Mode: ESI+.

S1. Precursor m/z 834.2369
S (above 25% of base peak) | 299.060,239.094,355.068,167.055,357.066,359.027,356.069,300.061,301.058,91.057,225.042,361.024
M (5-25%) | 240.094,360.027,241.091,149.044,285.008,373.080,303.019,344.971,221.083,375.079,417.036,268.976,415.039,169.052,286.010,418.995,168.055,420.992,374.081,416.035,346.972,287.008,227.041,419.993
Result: No confident match or formula. Elutes at 13.7 min.

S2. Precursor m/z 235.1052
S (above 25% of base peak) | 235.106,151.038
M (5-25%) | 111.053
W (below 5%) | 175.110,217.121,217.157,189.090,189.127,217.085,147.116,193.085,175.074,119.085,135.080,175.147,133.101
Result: Unassigned. Elutes at 14.4 min.

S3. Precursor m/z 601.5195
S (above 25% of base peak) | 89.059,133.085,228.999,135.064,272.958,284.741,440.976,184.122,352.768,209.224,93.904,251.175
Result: Unassigned. Elutes at 12.5 min.

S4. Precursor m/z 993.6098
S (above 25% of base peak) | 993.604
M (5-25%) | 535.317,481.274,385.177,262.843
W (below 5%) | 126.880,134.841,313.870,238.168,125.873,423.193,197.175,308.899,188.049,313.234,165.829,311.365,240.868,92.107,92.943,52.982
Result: Unknown. Elutes at 11.5 min.

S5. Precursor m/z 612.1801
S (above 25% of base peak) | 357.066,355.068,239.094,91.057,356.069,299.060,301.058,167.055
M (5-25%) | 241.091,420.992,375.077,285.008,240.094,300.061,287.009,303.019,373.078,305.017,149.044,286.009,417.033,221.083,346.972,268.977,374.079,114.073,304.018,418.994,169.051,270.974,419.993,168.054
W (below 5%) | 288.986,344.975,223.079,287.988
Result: Unassigned. Elutes at 13.7 min.

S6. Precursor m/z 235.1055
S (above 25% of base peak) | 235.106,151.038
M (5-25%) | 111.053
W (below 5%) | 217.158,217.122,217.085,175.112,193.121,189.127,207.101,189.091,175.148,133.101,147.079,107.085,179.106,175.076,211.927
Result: No annotation. Elutes at 14.7 min.

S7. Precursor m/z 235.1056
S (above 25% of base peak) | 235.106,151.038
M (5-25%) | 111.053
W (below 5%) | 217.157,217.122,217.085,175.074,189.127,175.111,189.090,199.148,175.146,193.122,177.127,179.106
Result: No confident match or formula. Elutes at 15.0 min.

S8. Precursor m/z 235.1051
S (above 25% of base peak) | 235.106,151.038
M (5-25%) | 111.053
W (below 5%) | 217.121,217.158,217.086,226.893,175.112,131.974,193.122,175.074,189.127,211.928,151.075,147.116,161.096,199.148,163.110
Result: Unassigned. Elutes at 14.3 min.

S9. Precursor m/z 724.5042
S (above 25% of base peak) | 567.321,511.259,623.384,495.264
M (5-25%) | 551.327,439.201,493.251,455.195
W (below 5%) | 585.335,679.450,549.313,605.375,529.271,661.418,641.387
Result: Unassigned. Elutes at 12.2 min.

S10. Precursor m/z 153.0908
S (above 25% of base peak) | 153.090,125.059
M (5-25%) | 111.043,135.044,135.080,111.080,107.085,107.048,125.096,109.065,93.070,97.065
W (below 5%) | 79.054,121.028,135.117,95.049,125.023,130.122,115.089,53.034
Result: Assigned ions: 135.080 C9H11O+, 125.059 C7H9O2+, 111.043 C6H7O2+. The ion is C9H13O2+. Elutes at 15.9 min.

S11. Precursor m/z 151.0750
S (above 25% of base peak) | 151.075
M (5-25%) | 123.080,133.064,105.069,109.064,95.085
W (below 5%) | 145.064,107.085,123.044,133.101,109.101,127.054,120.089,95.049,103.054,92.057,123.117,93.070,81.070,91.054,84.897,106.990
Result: Fragments: 133.064 C9H9O+, 123.080 C8H11O+. The ion is C9H11O2+. Possibly formed in the source. Elutes at 15.0 min.

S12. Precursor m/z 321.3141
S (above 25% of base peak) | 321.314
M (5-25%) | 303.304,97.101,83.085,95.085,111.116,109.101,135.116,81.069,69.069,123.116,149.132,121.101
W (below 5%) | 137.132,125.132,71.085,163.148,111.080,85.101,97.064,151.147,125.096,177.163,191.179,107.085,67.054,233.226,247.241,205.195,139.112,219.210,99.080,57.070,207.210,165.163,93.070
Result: Main product ions: 303.304 C22H39+, 111.116 C8H15+, 109.101 C8H13+, 97.101 C7H13+, 95.085 C7H11+, 83.085 C6H11+. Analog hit: FA 18:1 | [M+H-H2O]+ | delta +56.0626 | +C4H8. Ion formula C22H41O+. Reads as C4H8 more (longer chain). Elutes at 11.5 min.

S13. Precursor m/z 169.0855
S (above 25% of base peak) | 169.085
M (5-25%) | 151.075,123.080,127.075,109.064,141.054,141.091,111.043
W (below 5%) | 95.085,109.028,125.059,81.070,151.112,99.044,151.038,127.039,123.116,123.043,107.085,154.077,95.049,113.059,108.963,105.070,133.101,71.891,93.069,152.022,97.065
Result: Main product ions: 151.075 C9H11O2+, 141.091 C8H13O2+, 141.054 C7H9O3+, 127.075 C7H11O2+, 123.080 C8H11O+, 109.064 C7H9O+. C9H13O3+; most likely C9H12O3 as [M+H]+. No structure assigned. Elutes at 15.0 min.
Chance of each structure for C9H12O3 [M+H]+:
  3-methyl-2-(3-oxobutyl)-2H-furan-5-one, CC(=O)CCC1OC(=O)C=C1C (11%)
  3,5-dimethyl-5-(2-oxopropyl)furan-2-one, CC(=O)CC1(C)C=C(C)C(=O)O1 (4%)
  8-oxaspiro[4.5]decane-7,9-dione, O=C1CC2(CCCC2)CC(=O)O1 (3%)
  not listed (82%)

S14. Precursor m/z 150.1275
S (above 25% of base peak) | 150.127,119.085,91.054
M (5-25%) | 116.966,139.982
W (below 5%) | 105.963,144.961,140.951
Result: Peaks explained: 119.085 C9H11+, 91.054 C7H7+. The ion is C10H16N+. Likely class: Benzene and substituted derivatives. Elutes at 14.8 min.

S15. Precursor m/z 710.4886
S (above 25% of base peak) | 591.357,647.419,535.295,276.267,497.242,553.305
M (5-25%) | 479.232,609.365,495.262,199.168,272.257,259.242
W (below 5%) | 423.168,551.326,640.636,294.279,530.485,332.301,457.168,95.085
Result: No annotation. Elutes at 12.0 min.

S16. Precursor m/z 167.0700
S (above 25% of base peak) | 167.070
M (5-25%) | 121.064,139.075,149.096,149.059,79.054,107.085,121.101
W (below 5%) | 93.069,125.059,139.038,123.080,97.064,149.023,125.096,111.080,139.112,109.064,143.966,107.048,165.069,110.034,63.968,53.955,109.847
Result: Assigned ions: 149.059 C9H9O2+, 139.075 C8H11O2+, 121.064 C8H9O+, 79.054 C6H7+. The ion is C9H11O3+. Elutes at 15.8 min.

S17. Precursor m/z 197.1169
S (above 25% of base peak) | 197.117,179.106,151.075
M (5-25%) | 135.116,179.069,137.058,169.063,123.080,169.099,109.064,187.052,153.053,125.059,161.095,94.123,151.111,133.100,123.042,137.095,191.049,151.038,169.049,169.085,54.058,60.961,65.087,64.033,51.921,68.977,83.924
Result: C11H17O3+; most likely C11H16O3 as [M+H]+. No structure assigned. Elutes at 15.9 min.
Chance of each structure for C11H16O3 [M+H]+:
  Loliolide, CC1(C)CC(O)CC2(C)OC(=O)C=C12 (44%)
  not listed (56%)

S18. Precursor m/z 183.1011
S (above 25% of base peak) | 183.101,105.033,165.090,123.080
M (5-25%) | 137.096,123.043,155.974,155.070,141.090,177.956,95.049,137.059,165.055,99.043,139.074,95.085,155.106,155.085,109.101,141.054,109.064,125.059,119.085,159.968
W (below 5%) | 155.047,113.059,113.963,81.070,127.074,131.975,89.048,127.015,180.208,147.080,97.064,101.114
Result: Main product ions: 165.090 C10H13O2+, 105.033 C7H5O+. C10H15O3+; most likely C10H14O3 as [M+H]+. No structure assigned. Elutes at 15.0 min.

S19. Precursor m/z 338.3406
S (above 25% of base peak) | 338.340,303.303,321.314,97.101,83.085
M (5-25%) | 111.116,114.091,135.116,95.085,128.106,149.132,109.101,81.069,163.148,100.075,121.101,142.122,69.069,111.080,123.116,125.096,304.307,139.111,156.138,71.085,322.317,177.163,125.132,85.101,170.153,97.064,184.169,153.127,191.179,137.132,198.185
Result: Neutral losses: H3N (ammonia) to 321.314. Lipid FA 22:1 amide (C22H43NO, [M+H]+), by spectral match. Compound class: fatty acid amide. Elutes at 11.5 min.

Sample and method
Source given for the study: environmental samples
Mass spectrometer: LTQ Orbitrap Elite
Material: sea spray aerosol on filter
Dataset: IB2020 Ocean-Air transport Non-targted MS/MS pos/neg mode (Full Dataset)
